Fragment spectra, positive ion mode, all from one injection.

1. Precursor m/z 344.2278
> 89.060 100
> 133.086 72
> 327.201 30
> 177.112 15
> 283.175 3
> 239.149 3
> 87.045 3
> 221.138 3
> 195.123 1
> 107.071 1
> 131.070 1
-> Best structure, with high confidence: heptaethylene glycol, OCCOCCOCCOCCOCCOCCOCCO (C14H30O8, [M+NH4]+). Likely class: Organooxygen compounds. (p = 0.96). Retention time: 178 s.
Peak assignments: 89.060 = C4H9O2+ (*CCOCCO); 133.086 = C6H13O3+ (*CCOCCOCCO); 177.112 = C8H17O4+ (*CCOCCOCCOCCO); 327.201 = C14H31O8+ (NH3 lost)
Possible structures for C14H30O8 [M+NH4]+ (probability): heptaethylene glycol, OCCOCCOCCOCCOCCOCCOCCO (96%); other (4%)

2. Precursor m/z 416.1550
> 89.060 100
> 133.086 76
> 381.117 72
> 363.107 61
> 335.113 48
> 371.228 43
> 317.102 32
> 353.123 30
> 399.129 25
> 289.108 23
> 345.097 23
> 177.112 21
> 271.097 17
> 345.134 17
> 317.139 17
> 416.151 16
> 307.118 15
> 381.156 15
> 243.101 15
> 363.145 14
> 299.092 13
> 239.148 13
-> Ion C18H26NO10+, likely [M+NH4]+ of C18H22O10; structure open. (p = 0.97). Retention time: 179 s.
Peak assignments: 89.060 = C4H9O2+; 133.086 = C6H13O3+; 177.112 = C8H17O4+; 243.101 = C15H15O3+; 271.097 = C16H15O4+; 289.108 = C16H17O5+; 299.092 = C17H15O5+; 307.118 = C16H19O6+; 317.102 = C17H17O6+ (CH9NO4 lost); 335.113 = C17H19O7+ (CH7NO3 lost); 345.097 = C18H17O7+ (H9NO3 lost); 353.123 = C17H21O8+ (CH5NO2 lost); 363.107 = C18H19O8+ (2 H2O + NH3 lost); 399.129 = C18H23O10+ (NH3 lost); 416.151 = precursor

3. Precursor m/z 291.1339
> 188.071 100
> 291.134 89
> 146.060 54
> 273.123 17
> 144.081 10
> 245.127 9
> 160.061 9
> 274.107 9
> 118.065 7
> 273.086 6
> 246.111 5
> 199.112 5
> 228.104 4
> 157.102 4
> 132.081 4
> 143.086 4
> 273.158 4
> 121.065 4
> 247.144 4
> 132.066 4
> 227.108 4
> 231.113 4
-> Ion formula C15H19N2O4+; adduct and structure open. (p = 1.00). Retention time: 179 s.
Peak assignments: 118.065 = C8H8N+; 132.081 = C9H10N+; 143.086 = C11H11+; 144.081 = C10H10N+; 146.060 = C9H8NO+; 157.102 = C12H13+; 160.061 = C6H10NO4+; 188.071 = C11H10NO2+; 199.112 = C14H15O+ (CH4N2O3 lost); 274.107 = C15H16NO4+ (NH3 lost); 291.134 = precursor

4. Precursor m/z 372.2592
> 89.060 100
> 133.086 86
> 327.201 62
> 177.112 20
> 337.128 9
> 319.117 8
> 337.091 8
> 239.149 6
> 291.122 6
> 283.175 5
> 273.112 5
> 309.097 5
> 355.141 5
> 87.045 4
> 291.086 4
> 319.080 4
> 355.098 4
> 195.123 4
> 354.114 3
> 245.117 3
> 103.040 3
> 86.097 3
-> Ion C16H38NO8+, likely [M+NH4]+ of C16H34O8; structure open. Likely class: Organooxygen compounds. (p = 0.95). Retention time: 179 s.
Peak assignments: 87.045 = C4H7O2+; 89.060 = C4H9O2+; 133.086 = C6H13O3+; 177.112 = C8H17O4+; 239.149 = C10H23O6+; 283.175 = C12H27O7+ (C4H11NO lost); 327.201 = C14H31O8+ (C2H7N lost)
Possible structures for C16H34O8 [M+NH4]+ (probability): CCOCCOCCOCCOCCOCCOCCOCCO (20%); other (80%)

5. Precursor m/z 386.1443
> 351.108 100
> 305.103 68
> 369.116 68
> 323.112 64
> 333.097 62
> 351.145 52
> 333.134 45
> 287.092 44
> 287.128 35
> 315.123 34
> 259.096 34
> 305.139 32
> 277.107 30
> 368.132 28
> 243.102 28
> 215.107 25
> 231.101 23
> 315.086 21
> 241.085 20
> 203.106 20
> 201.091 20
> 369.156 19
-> Ion C17H24NO9+, likely [M+NH4]+ of C17H20O9; structure open. (p = 0.95). Retention time: 180 s.
Peak assignments: 201.091 = C13H13O2+; 215.107 = C14H15O2+; 231.101 = C14H15O3+; 243.102 = C15H15O3+; 277.107 = C15H17O5+; 287.092 = C16H15O5+ (CH9NO4 lost); 305.103 = C16H17O6+ (CH7NO3 lost); 315.086 = C17H15O6+ (H9NO3 lost); 333.097 = C17H17O7+ (2 H2O + NH3 lost); 351.108 = C17H19O8+ (H2O + NH3 lost)

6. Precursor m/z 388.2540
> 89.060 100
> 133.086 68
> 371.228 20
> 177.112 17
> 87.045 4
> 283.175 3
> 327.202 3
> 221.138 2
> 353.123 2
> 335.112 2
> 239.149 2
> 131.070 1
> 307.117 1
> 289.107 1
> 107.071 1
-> Best structure, with high confidence: Octaethylene glycol, OCCOCCOCCOCCOCCOCCOCCOCCO (C16H34O9, [M+NH4]+). Likely class: Organooxygen compounds. (p = 0.91). Retention time: 180 s.
Peak assignments: 87.045 = C4H7O2+; 89.060 = C4H9O2+ (*CCOCCO); 133.086 = C6H13O3+ (*CCOCCOCCO); 177.112 = C8H17O4+ (*CCOCCOCCOCCO); 371.228 = C16H35O9+ (NH3 lost)
Possible structures for C16H34O9 [M+NH4]+ (probability): Octaethylene glycol, OCCOCCOCCOCCOCCOCCOCCOCCO (91%); other (9%)

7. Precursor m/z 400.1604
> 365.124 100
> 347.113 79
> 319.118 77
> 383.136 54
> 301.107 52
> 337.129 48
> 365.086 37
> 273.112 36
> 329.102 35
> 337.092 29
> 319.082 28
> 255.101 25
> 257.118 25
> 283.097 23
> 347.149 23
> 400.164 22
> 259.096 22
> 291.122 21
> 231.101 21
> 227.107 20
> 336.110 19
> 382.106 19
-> Ion formula C18H26NO9+; adduct and structure open. (p = 1.00). Retention time: 181 s.
Peak assignments: 227.107 = C15H15O2+; 231.101 = C14H15O3+; 255.101 = C16H15O3+; 257.118 = C16H17O3+; 273.112 = C16H17O4+; 283.097 = C17H15O4+; 291.122 = C16H19O5+; 301.107 = C17H17O5+ (CH9NO4 lost); 319.082 = C16H15O7+ (C2H11NO2 lost); 319.118 = C17H19O6+ (CH7NO3 lost); 329.102 = C18H17O6+ (H9NO3 lost); 337.092 = C16H17O8+ (C2H9NO lost); 337.129 = C17H21O7+ (CH5NO2 lost); 347.113 = C18H19O7+ (2 H2O + NH3 lost); 365.124 = C18H21O8+ (H2O + NH3 lost); 400.164 = precursor

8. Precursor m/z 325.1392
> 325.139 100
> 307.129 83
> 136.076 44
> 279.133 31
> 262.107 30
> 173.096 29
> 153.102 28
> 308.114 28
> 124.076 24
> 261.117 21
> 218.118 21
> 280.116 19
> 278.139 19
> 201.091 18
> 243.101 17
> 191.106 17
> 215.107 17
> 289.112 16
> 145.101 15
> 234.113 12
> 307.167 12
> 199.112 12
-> Ion formula C15H21N2O6+; adduct and structure open. (p = 0.99). Retention time: 181 s.
Peak assignments: 124.076 = C7H10NO+; 136.076 = C8H10NO+; 145.101 = C11H13+; 153.102 = C8H13N2O+; 173.096 = C12H13O+; 191.106 = C12H15O2+; 199.112 = C14H15O+; 201.091 = C13H13O2+; 215.107 = C14H15O2+; 218.118 = C13H16NO2+; 234.113 = C13H16NO3+ (C2H5NO3 lost); 262.107 = C14H16NO4+ (CH5NO2 lost); 307.129 = C15H19N2O5+ (H2O lost); 308.114 = C15H18NO6+ (NH3 lost); 325.139 = precursor

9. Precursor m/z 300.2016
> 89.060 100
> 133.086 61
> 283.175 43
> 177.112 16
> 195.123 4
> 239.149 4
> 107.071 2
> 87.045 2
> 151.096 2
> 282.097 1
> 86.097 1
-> Best structure, with high confidence: Hexaethylene glycol, OCCOCCOCCOCCOCCOCCO (C12H26O7, [M+NH4]+). Likely class: Organooxygen compounds. (p = 0.95). Retention time: 182 s.
Peak assignments: 89.060 = C4H9O2+ (*CCOCCO); 133.086 = C6H13O3+ (*CCOCCOCCO); 283.175 = C12H27O7+ (NH3 lost)
Possible structures for C12H26O7 [M+NH4]+ (probability): Hexaethylene glycol, OCCOCCOCCOCCOCCOCCO (95%); other (5%)

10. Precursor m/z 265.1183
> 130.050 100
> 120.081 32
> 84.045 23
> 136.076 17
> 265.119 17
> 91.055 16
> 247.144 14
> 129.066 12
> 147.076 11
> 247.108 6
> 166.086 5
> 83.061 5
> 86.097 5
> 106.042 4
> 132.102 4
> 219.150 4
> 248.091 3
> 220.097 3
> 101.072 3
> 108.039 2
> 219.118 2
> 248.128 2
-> Level 3: C13H16N2O4 | [M+H]+ | Phenylacetylglutamine or isomer | NC(=O)CCC(NC(=O)Cc1ccccc1)C(=O)O. Compound class: Organic acids and derivatives / Carboxylic acids and derivatives. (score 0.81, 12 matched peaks). Retention time: 182 s.
Peak assignments: 83.061 = C4H7N2+; 84.045 = C4H6NO+; 91.055 = C7H7+; 101.072 = C4H9N2O+; 129.066 = C5H9N2O2+; 130.050 = C5H8NO3+; 136.076 = C8H10NO+; 147.076 = C5H11N2O3+; 220.097 = C12H14NO3+ (CH3NO lost); 247.108 = C13H15N2O3+ (H2O lost); 248.091 = C13H14NO4+ (NH3 lost); 265.119 = precursor

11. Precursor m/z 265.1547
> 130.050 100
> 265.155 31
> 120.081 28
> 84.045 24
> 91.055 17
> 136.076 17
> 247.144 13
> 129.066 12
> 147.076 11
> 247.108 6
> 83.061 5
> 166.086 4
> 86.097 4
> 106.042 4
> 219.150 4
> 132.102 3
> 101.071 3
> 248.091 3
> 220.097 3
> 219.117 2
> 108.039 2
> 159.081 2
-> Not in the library, but it fragments like FA 9:4 amide of glutamine offset by -13.9793 = +H2 -O. Likely C14H20N2O3, observed as [M+H]+. Treat the relationship as a lead only. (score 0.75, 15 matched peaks). Retention time: 183 s.
Peak assignments: 83.061 = C4H7N2+; 84.045 = C4H6NO+; 86.097 = C5H12N+; 91.055 = C7H7+; 101.071 = C4H9N2O+; 120.081 = C8H10N+; 129.066 = C5H9N2O2+; 130.050 = C5H8NO3+; 132.102 = C6H14NO2+; 147.076 = C5H11N2O3+; 219.150 = C13H19N2O+ (CH2O2 lost); 247.144 = C14H19N2O2+ (H2O lost); 265.155 = precursor

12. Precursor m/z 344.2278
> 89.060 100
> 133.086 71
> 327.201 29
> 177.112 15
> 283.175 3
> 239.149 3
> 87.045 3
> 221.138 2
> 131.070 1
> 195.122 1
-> Best structure, with high confidence: heptaethylene glycol, OCCOCCOCCOCCOCCOCCOCCO (C14H30O8, [M+NH4]+). Likely class: Organooxygen compounds. (p = 0.96). Retention time: 184 s.
Peak assignments: 89.060 = C4H9O2+ (*CCOCCO); 133.086 = C6H13O3+ (*CCOCCOCCO); 177.112 = C8H17O4+ (*CCOCCOCCOCCO); 327.201 = C14H31O8+ (NH3 lost)
Possible structures for C14H30O8 [M+NH4]+ (probability): heptaethylene glycol, OCCOCCOCCOCCOCCOCCOCCO (96%); other (4%)

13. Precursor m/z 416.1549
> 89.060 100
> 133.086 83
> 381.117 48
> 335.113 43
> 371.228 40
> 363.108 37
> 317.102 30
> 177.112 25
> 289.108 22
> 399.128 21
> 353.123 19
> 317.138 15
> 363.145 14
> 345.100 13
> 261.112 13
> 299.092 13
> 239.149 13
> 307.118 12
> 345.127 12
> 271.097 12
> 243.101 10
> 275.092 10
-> Ion C18H26NO10+, likely [M+NH4]+ of C18H22O10; structure open. (p = 0.98). Retention time: 184 s.
Peak assignments: 89.060 = C4H9O2+; 133.086 = C6H13O3+; 177.112 = C8H17O4+; 243.101 = C15H15O3+; 261.112 = C15H17O4+; 271.097 = C16H15O4+; 275.092 = C15H15O5+; 289.108 = C16H17O5+; 299.092 = C17H15O5+; 307.118 = C16H19O6+; 317.102 = C17H17O6+ (CH9NO4 lost); 335.113 = C17H19O7+ (CH7NO3 lost); 353.123 = C17H21O8+ (CH5NO2 lost); 363.108 = C18H19O8+ (2 H2O + NH3 lost); 399.128 = C18H23O10+ (NH3 lost)

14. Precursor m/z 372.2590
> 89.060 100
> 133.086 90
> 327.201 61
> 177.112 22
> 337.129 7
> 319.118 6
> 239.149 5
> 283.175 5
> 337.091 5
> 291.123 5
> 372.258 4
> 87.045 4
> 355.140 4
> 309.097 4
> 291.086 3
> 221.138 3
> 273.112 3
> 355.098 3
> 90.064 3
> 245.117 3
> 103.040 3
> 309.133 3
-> Ion C16H38NO8+, likely [M+NH4]+ of C16H34O8; structure open. Likely class: Organooxygen compounds. (p = 0.96). Retention time: 185 s.
Peak assignments: 89.060 = C4H9O2+; 133.086 = C6H13O3+; 177.112 = C8H17O4+; 239.149 = C10H23O6+; 327.201 = C14H31O8+ (C2H7N lost); 372.258 = precursor
Possible structures for C16H34O8 [M+NH4]+ (probability): CCOCCOCCOCCOCCOCCOCCOCCO (20%); other (80%)

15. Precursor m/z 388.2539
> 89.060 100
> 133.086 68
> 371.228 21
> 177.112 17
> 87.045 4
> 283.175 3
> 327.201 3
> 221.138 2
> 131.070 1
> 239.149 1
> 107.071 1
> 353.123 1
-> Best structure, with high confidence: Octaethylene glycol, OCCOCCOCCOCCOCCOCCOCCOCCO (C16H34O9, [M+NH4]+). Likely class: Organooxygen compounds. (p = 0.91). Retention time: 186 s.
Peak assignments: 87.045 = C4H7O2+; 89.060 = C4H9O2+ (*CCOCCO); 133.086 = C6H13O3+ (*CCOCCOCCO); 177.112 = C8H17O4+ (*CCOCCOCCOCCO); 371.228 = C16H35O9+ (NH3 lost)
Possible structures for C16H34O9 [M+NH4]+ (probability): Octaethylene glycol, OCCOCCOCCOCCOCCOCCOCCOCCO (91%); other (9%)

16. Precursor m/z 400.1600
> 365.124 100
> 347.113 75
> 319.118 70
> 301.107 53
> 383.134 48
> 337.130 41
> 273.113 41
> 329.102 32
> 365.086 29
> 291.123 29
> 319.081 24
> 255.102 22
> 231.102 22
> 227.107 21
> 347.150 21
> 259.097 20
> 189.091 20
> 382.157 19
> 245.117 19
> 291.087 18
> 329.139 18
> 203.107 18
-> Ion formula C18H26NO9+; adduct and structure open. (p = 1.00). Retention time: 188 s.
Peak assignments: 189.091 = C12H13O2+; 203.107 = C13H15O2+; 227.107 = C15H15O2+; 231.102 = C14H15O3+; 245.117 = C15H17O3+; 255.102 = C16H15O3+; 259.097 = C15H15O4+; 273.113 = C16H17O4+; 291.087 = C15H15O6+; 291.123 = C16H19O5+; 301.107 = C17H17O5+ (CH9NO4 lost); 319.081 = C16H15O7+ (C2H11NO2 lost); 319.118 = C17H19O6+ (CH7NO3 lost); 329.102 = C18H17O6+ (H9NO3 lost); 337.130 = C17H21O7+ (CH5NO2 lost); 347.113 = C18H19O7+ (2 H2O + NH3 lost); 365.124 = C18H21O8+ (H2O + NH3 lost); 383.134 = C18H23O9+ (NH3 lost)

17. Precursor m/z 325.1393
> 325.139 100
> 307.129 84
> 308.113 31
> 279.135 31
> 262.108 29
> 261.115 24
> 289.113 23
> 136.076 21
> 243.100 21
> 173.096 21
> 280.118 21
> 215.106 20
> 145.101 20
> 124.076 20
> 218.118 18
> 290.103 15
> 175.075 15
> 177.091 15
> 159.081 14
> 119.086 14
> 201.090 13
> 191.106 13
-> Ion formula C15H21N2O6+; adduct and structure open. This ion alone may not settle the call. (p = 0.94). Retention time: 188 s.
Peak assignments: 119.086 = C9H11+; 124.076 = C7H10NO+; 136.076 = C8H10NO+; 145.101 = C11H13+; 159.081 = C11H11O+; 173.096 = C12H13O+; 175.075 = C11H11O2+; 177.091 = C11H13O2+; 201.090 = C13H13O2+; 218.118 = C13H16NO2+; 262.108 = C14H16NO4+ (CH5NO2 lost); 279.135 = C14H19N2O4+ (CH2O2 lost); 280.118 = C14H18NO5+ (CH3NO lost); 290.103 = C15H16NO5+ (H2O + NH3 lost); 307.129 = C15H19N2O5+ (H2O lost); 308.113 = C15H18NO6+ (NH3 lost); 325.139 = precursor

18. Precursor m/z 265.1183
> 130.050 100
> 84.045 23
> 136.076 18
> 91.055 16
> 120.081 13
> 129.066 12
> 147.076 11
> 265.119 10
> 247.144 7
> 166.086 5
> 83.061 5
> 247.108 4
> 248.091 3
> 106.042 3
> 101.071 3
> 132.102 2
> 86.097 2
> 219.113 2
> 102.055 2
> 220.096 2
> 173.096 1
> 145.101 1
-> [M+H]+ of Phenylacetylglutamine (C13H16N2O4); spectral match. NC(=O)CCC(NC(=O)Cc1ccccc1)C(=O)O. Compound class: Organic acids and derivatives > Carboxylic acids and derivatives. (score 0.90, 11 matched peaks). Retention time: 189 s.
Peak assignments: 83.061 = C4H7N2+; 84.045 = C4H6NO+; 91.055 = C7H7+ benzyl/tropylium; 101.071 = C4H9N2O+; 102.055 = C4H8NO2+; 129.066 = C5H9N2O2+; 130.050 = C5H8NO3+ (*C(CCC(N)=O)C(=O)O); 136.076 = C8H10NO+ (*NC(=O)Cc1ccccc1); 147.076 = C5H11N2O3+ (*NC(CCC(N)=O)C(=O)O); 219.113 = C12H15N2O2+ (CH2O2 lost); 247.108 = C13H15N2O3+ (H2O lost); 248.091 = C13H14NO4+ (NH3 lost); 265.119 = precursor

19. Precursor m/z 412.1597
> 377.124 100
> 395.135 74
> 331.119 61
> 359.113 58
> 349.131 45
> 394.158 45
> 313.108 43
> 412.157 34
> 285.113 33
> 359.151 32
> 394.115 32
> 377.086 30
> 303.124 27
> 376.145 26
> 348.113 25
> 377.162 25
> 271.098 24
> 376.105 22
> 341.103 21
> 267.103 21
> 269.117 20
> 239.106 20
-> Ion C19H26NO9+, likely [M+NH4]+ of C19H22O9; structure open. (p = 0.95). Retention time: 189 s.
Peak assignments: 239.106 = C16H15O2+; 267.103 = C17H15O3+; 269.117 = C17H17O3+; 271.098 = C16H15O4+; 285.113 = C17H17O4+; 303.124 = C17H19O5+; 313.108 = C18H17O5+ (CH9NO4 lost); 331.119 = C18H19O6+ (CH7NO3 lost); 341.103 = C19H17O6+ (H9NO3 lost); 359.113 = C19H19O7+ (2 H2O + NH3 lost); 377.124 = C19H21O8+ (H2O + NH3 lost); 395.135 = C19H23O9+ (NH3 lost); 412.157 = precursor

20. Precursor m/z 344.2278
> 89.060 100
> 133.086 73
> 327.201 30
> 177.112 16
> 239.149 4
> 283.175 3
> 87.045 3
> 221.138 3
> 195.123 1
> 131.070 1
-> Best structure, with high confidence: heptaethylene glycol, OCCOCCOCCOCCOCCOCCOCCO (C14H30O8, [M+NH4]+). Likely class: Organooxygen compounds. (p = 0.96). Retention time: 190 s.
Peak assignments: 89.060 = C4H9O2+ (*CCOCCO); 133.086 = C6H13O3+ (*CCOCCOCCO); 177.112 = C8H17O4+ (*CCOCCOCCOCCO); 327.201 = C14H31O8+ (NH3 lost)
Possible structures for C14H30O8 [M+NH4]+ (probability): heptaethylene glycol, OCCOCCOCCOCCOCCOCCOCCO (96%); other (4%)

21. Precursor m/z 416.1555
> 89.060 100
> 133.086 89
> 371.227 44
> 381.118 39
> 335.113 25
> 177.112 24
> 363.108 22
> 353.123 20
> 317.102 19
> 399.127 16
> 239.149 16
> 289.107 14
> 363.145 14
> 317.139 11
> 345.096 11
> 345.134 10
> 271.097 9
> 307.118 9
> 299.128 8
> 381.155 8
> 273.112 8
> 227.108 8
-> Ion C18H26NO10+, likely [M+NH4]+ of C18H22O10; structure open. (p = 0.98). Retention time: 190 s.
Peak assignments: 89.060 = C4H9O2+; 133.086 = C6H13O3+; 177.112 = C8H17O4+; 227.108 = C15H15O2+; 271.097 = C16H15O4+; 273.112 = C16H17O4+; 289.107 = C16H17O5+; 307.118 = C16H19O6+; 317.102 = C17H17O6+ (CH9NO4 lost); 335.113 = C17H19O7+ (CH7NO3 lost); 345.096 = C18H17O7+ (H9NO3 lost); 353.123 = C17H21O8+ (CH5NO2 lost); 363.108 = C18H19O8+ (2 H2O + NH3 lost); 381.118 = C18H21O9+ (H2O + NH3 lost)

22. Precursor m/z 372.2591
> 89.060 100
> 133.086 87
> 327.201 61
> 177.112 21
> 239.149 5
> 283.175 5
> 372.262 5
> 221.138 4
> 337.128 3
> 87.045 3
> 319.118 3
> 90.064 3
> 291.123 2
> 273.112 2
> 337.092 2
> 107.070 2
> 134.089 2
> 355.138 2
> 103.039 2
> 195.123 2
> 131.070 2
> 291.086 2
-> Ion C16H38NO8+, likely [M+NH4]+ of C16H34O8; structure open. Likely class: Organooxygen compounds. (p = 0.96). Retention time: 191 s.
Peak assignments: 89.060 = C4H9O2+; 133.086 = C6H13O3+; 177.112 = C8H17O4+; 239.149 = C10H23O6+; 283.175 = C12H27O7+ (C4H11NO lost); 327.201 = C14H31O8+ (C2H7N lost); 372.262 = precursor
Possible structures for C16H34O8 [M+NH4]+ (probability): CCOCCOCCOCCOCCOCCOCCOCCO (20%); other (80%)

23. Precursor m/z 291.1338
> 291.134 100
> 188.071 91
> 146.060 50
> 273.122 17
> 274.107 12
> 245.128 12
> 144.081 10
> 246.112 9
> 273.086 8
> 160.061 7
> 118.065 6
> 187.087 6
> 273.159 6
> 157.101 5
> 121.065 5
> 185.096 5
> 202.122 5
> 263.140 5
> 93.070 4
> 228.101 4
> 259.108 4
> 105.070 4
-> Ion C15H19N2O4+, likely [M+H]+ of C15H18N2O4; structure open. (p = 0.97). Retention time: 192 s.
Peak assignments: 93.070 = C7H9+; 105.070 = C8H9+; 118.065 = C8H8N+; 121.065 = C8H9O+; 144.081 = C10H10N+; 146.060 = C9H8NO+; 157.101 = C12H13+; 160.061 = C6H10NO4+; 185.096 = C13H13O+; 187.087 = C11H11N2O+; 188.071 = C11H10NO2+; 259.108 = C14H15N2O3+ (CH4O lost); 263.140 = C14H19N2O3+ (CO lost); 291.134 = precursor

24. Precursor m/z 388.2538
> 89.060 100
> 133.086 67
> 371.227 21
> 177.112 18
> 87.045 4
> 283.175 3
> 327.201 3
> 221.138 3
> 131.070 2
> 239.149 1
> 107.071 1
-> Best structure, with high confidence: Octaethylene glycol, OCCOCCOCCOCCOCCOCCOCCOCCO (C16H34O9, [M+NH4]+). Likely class: Organooxygen compounds. (p = 0.91). Retention time: 192 s.
Peak assignments: 89.060 = C4H9O2+ (*CCOCCO); 133.086 = C6H13O3+ (*CCOCCOCCO); 177.112 = C8H17O4+ (*CCOCCOCCOCCO); 371.227 = C16H35O9+ (NH3 lost)
Possible structures for C16H34O9 [M+NH4]+ (probability): Octaethylene glycol, OCCOCCOCCOCCOCCOCCOCCOCCO (91%); other (9%)

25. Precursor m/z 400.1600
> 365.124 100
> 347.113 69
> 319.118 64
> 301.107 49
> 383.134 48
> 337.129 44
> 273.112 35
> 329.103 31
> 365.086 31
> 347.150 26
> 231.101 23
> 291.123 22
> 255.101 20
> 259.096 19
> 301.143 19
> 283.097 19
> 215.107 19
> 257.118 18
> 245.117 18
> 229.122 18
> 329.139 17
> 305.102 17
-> Ion C18H26NO9+, likely [M+NH4]+ of C18H22O9; structure open. (p = 0.97). Retention time: 194 s.
Peak assignments: 215.107 = C14H15O2+; 229.122 = C15H17O2+; 231.101 = C14H15O3+; 245.117 = C15H17O3+; 255.101 = C16H15O3+; 257.118 = C16H17O3+; 273.112 = C16H17O4+; 283.097 = C17H15O4+; 291.123 = C16H19O5+; 301.107 = C17H17O5+ (CH9NO4 lost); 305.102 = C16H17O6+ (C2H9NO3 lost); 319.118 = C17H19O6+ (CH7NO3 lost); 329.103 = C18H17O6+ (H9NO3 lost); 337.129 = C17H21O7+ (CH5NO2 lost); 347.113 = C18H19O7+ (2 H2O + NH3 lost); 365.124 = C18H21O8+ (H2O + NH3 lost); 383.134 = C18H23O9+ (NH3 lost)

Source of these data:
Source given for the study: environmental samples
Mass spectrometer: Q Exactive
Preparation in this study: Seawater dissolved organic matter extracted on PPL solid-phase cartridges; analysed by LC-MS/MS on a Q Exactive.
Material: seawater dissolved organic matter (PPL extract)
Extract: PPL solid phase extraction
Setting: coastal survey (MBHUI)
Title: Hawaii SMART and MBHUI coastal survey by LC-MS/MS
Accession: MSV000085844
